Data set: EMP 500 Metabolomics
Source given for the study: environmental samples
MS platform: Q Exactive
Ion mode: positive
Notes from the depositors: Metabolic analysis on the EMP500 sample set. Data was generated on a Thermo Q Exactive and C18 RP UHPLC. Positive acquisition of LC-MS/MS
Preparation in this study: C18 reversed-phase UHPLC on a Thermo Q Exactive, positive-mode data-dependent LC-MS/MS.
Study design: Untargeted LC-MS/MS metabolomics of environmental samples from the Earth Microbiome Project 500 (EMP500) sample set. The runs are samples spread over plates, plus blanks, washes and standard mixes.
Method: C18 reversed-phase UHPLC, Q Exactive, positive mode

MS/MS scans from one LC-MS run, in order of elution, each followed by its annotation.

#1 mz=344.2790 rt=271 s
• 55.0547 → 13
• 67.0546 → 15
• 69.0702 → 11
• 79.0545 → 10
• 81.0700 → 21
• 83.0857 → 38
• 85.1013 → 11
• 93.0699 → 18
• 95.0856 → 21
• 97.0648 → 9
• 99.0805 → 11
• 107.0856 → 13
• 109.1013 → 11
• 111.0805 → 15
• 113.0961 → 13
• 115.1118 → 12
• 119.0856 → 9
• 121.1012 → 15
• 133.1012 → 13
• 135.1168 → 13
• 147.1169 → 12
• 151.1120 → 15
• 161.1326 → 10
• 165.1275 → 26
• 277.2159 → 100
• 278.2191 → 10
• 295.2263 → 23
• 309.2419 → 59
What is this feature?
The ion is C19H38NO4+. Class: Fatty Acyls.
Peaks: 309.2419 C19H33O3+ (loss of H2O + NH3); 295.2263 C18H31O3+ (loss of CH7NO); 277.2159 C18H29O2+ (loss of CH9NO2); 165.1275 C11H17O+; 161.1326 C12H17+; 151.1120 C10H15O+; 147.1169 C11H15+; 135.1168 C10H15+; 133.1012 C10H13+; 121.1012 C9H13+; 119.0856 C9H11+; 115.1118 C7H15O+; 113.0961 C7H13O+; 111.0805 C7H11O+; 109.1013 C8H13+; 107.0856 C8H11+; 99.0805 C6H11O+; 97.0648 C6H9O+; 95.0856 C7H11+; 93.0699 C7H9+; 85.1013 C6H13+; 83.0857 C6H11+; 81.0700 C6H9+; 79.0545 C6H7+; 69.0702 C5H9+; 67.0546 C5H7+; 55.0547 C4H7+

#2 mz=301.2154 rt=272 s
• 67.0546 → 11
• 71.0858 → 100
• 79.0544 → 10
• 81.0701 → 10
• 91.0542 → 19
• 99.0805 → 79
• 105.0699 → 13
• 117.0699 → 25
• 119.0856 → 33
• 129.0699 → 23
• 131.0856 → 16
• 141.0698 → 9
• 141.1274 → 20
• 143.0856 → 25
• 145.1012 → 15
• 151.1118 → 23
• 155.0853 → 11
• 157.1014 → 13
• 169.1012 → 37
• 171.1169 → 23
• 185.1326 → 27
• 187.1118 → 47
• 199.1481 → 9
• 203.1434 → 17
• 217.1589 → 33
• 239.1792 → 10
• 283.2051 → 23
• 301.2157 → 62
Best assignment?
The ion is C20H29O2+.
Peaks: 301.2157 precursor; 283.2051 C20H27O+ (loss of H2O); 239.1792 C18H23+ (loss of C2H6O2); 217.1589 C15H21O+ (loss of C5H8O); 203.1434 C14H19O+ (loss of C6H10O); 199.1481 C15H19+; 187.1118 C13H15O+; 185.1326 C14H17+; 171.1169 C13H15+; 169.1012 C13H13+; 157.1014 C12H13+; 155.0853 C12H11+; 151.1118 C10H15O+; 145.1012 C11H13+; 143.0856 C11H11+; 141.1274 C9H17O+; 141.0698 C11H9+; 131.0856 C10H11+; 129.0699 C10H9+; 119.0856 C9H11+; 117.0699 C9H9+; 105.0699 C8H9+; 99.0805 C6H11O+; 91.0542 C7H7+; 81.0701 C6H9+; 79.0544 C6H7+; 71.0858 C5H11+; 67.0546 C5H7+

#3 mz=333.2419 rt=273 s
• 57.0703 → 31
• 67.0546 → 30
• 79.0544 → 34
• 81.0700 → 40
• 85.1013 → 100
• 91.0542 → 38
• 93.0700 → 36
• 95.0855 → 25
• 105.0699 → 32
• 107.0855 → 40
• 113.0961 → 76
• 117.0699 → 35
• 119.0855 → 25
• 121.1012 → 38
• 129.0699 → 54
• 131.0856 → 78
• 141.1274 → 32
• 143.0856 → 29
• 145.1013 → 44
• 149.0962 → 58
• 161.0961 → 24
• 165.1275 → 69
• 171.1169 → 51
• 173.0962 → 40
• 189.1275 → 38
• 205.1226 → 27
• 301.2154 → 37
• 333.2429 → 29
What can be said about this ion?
The ion is C21H33O3+.
Peaks: 333.2429 precursor; 301.2154 C20H29O2+ (loss of CH4O); 205.1226 C13H17O2+; 189.1275 C13H17O+; 173.0962 C12H13O+; 171.1169 C13H15+; 165.1275 C11H17O+; 161.0961 C11H13O+; 149.0962 C10H13O+; 145.1013 C11H13+; 143.0856 C11H11+; 141.1274 C9H17O+; 131.0856 C10H11+; 129.0699 C10H9+; 121.1012 C9H13+; 119.0855 C9H11+; 117.0699 C9H9+; 113.0961 C7H13O+; 107.0855 C8H11+; 105.0699 C8H9+; 95.0855 C7H11+; 93.0700 C7H9+; 91.0542 C7H7+; 85.1013 C6H13+; 81.0700 C6H9+; 79.0544 C6H7+; 67.0546 C5H7+; 57.0703 C4H9+

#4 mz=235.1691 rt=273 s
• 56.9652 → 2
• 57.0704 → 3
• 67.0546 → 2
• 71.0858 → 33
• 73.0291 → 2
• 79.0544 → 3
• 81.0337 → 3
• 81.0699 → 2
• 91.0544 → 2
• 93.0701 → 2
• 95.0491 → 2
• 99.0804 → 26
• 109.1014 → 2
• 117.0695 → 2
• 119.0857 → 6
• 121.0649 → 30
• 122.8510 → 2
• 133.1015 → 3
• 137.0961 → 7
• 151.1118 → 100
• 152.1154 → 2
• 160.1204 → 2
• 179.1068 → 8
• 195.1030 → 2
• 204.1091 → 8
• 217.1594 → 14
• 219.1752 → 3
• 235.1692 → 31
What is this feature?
The ion is C15H23O2+.
Peaks: 235.1692 precursor; 217.1594 C15H21O+ (loss of H2O); 179.1068 C11H15O2+ (loss of C4H8); 151.1118 C10H15O+ (loss of C5H8O); 137.0961 C9H13O+ (loss of C6H10O); 121.0649 C8H9O+; 119.0857 C9H11+; 99.0804 C6H11O+; 71.0858 C5H11+

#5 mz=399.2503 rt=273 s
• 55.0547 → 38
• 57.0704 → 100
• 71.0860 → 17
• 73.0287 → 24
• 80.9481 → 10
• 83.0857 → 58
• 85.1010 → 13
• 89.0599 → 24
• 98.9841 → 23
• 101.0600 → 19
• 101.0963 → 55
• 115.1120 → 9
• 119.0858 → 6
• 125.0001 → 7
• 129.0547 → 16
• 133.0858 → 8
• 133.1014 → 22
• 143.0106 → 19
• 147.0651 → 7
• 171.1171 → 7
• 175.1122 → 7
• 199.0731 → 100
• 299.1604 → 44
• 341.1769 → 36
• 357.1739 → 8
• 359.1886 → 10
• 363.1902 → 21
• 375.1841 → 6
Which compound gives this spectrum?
[M+H]+ of C18H39O7P: Tri(butoxyethyl)phosphate, CCCCOCCOP(=O)(OCCOCCCC)OCCOCCCC. Class: Organic phosphoric acids and derivatives.
Peaks: 199.0731 C6H16O5P+; 175.1122 C12H15O+; 171.1171 C13H15+; 147.0651 C6H11O4+; 143.0106 C2H8O5P+; 133.1014 C10H13+; 133.0858 C6H13O3+; 129.0547 C6H9O3+; 125.0001 C2H6O4P+; 119.0858 C9H11+; 115.1120 C7H15O+; 101.0963 C6H13O+; 101.0600 C5H9O2+; 98.9841 H4O4P+; 89.0599 C4H9O2+; 85.1010 C6H13+; 83.0857 C6H11+; 73.0287 C3H5O2+; 71.0860 C5H11+; 57.0704 C4H9+; 55.0547 C4H7+
Structure candidates for C18H39O7P [M+H]+, most likely first: Tri(butoxyethyl)phosphate, CCCCOCCOP(=O)(OCCOCCCC)OCCOCCCC 0.92; not listed 0.08
